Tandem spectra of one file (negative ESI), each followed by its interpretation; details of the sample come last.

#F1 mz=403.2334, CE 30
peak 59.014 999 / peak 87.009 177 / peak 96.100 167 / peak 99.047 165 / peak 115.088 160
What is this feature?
Ion formula C20H35O8-; adduct and structure open. Confidence 0.97. Eluted at 234 s.
Peaks:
  m/z 59.014 C2H3O2-
  m/z 87.009 C3H3O3-

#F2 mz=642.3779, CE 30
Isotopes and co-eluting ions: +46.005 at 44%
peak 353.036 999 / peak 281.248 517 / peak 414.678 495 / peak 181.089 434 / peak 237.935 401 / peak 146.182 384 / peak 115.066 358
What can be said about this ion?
Unassigned. Eluted at 234 s.

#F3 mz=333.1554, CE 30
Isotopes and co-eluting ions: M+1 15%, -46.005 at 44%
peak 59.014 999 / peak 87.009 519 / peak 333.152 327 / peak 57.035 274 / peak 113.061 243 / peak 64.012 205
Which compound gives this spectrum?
Ion formula C15H25O8-; adduct and structure open. Confidence 0.92. Eluted at 234 s.
Peaks:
  m/z 57.035 C3H5O-
  m/z 59.014 C2H3O2-
  m/z 87.009 C3H3O3-
  m/z 113.061 C6H9O2-
  m/z 333.152 C15H25O8- precursor

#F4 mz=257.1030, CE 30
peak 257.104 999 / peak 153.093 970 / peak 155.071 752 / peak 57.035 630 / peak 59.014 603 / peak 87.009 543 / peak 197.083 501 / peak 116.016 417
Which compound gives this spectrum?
Ion formula C12H17O6-; adduct and structure open. Confidence 0.99. Eluted at 234 s.
Peaks:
  m/z 57.035 C3H5O-
  m/z 59.014 C2H3O2-
  m/z 87.009 C3H3O3-
  m/z 153.093 C9H13O2-
  m/z 155.071 C8H11O3-
  m/z 257.104 C12H17O6- precursor

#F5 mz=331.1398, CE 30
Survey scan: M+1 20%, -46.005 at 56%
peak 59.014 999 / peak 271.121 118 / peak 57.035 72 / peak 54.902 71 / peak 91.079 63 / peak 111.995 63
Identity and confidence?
Ion formula C15H23O8-; adduct and structure open. Confidence 0.99. Eluted at 234 s.
Peaks:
  m/z 57.035 C3H5O-
  m/z 59.014 C2H3O2-

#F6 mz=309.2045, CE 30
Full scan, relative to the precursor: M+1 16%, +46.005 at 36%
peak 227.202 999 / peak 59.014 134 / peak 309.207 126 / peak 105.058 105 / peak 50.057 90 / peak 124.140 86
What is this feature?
No annotation. Eluted at 235 s.

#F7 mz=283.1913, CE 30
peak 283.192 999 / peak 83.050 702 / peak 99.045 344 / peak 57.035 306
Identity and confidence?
Ion formula C16H27O4-; adduct and structure open. Confidence 0.99. Eluted at 235 s.
Peaks:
  m/z 57.035 C3H5O-
  m/z 83.050 C5H7O-
  m/z 99.045 C5H7O2-
  m/z 283.192 C16H27O4- precursor

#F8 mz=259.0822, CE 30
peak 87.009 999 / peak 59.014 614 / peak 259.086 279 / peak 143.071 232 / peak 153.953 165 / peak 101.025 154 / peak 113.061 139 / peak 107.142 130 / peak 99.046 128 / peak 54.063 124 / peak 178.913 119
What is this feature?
Ion formula C11H15O7-; adduct and structure open. Confidence 0.99. Eluted at 235 s.
Peaks:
  m/z 59.014 C2H3O2-
  m/z 87.009 C3H3O3-
  m/z 99.046 C5H7O2-
  m/z 101.025 C4H5O3-
  m/z 113.061 C6H9O2-
  m/z 143.071 C7H11O3-

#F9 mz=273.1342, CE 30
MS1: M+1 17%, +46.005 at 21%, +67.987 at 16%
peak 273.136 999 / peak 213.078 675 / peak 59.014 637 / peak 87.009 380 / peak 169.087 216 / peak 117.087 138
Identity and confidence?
Ion formula C13H21O6-; adduct and structure open. Confidence 0.99. Eluted at 236 s.
Peaks:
  m/z 59.014 C2H3O2-
  m/z 87.009 C3H3O3-
  m/z 169.087 C9H13O3-
  m/z 213.078 C10H13O5-
  m/z 273.136 C13H21O6- precursor

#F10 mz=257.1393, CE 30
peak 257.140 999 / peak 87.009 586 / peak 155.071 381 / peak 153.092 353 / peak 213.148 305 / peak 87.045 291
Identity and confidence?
Ion formula C13H21O5-; adduct and structure open. Confidence 0.94. Eluted at 236 s.
Peaks:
  m/z 87.009 C3H3O3-
  m/z 87.045 C4H7O2-
  m/z 153.092 C9H13O2-
  m/z 155.071 C8H11O3-
  m/z 257.140 C13H21O5- precursor
Ranked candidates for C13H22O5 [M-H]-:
  0.08 3,4-dihydroxy-2-(1-hydroxy-3-propylhexyl)-2H-furan-5-one, CCCC(CCC)CC(O)C1OC(=O)C(O)=C1O
  0.92 not listed

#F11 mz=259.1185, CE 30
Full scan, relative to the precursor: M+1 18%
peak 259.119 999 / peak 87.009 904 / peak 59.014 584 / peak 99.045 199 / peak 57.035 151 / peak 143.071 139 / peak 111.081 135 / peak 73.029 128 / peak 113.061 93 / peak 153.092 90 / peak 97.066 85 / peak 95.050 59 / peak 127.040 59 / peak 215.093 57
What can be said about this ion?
Ion formula C12H19O6-; adduct and structure open. Confidence 1.00. Eluted at 237 s.
Peaks:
  m/z 57.035 C3H5O-
  m/z 59.014 C2H3O2-
  m/z 73.029 C3H5O2-
  m/z 87.009 C3H3O3-
  m/z 95.050 C6H7O-
  m/z 97.066 C6H9O-
  m/z 99.045 C5H7O2-
  m/z 111.081 C7H11O-
  m/z 113.061 C6H9O2-
  m/z 127.040 C6H7O3-
  m/z 143.071 C7H11O3-
  m/z 153.092 C9H13O2-
  m/z 215.093 C10H15O5-
  m/z 259.119 C12H19O6- precursor

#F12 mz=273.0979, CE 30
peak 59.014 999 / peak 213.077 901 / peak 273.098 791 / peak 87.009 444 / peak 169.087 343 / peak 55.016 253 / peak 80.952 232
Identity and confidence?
Ion formula C12H17O7-; adduct and structure open. Confidence 0.99. Eluted at 237 s.
Peaks:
  m/z 59.014 C2H3O2-
  m/z 87.009 C3H3O3-
  m/z 169.087 C9H13O3-
  m/z 213.077 C10H13O5-
  m/z 273.098 C12H17O7- precursor

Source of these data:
Species: Caenorhabditis elegans
MS platform: Thermo Orbitrap ID-X Tribrid
Sample: genotype: osm-8(dr170) mutant; medium: NGM plates with OP50, 51 mM NaCl; material: whole worms (day 1 adults); method: negative mode lipidomics, C18; time: day 1 adult; sample source: C.Elegans tissue
Data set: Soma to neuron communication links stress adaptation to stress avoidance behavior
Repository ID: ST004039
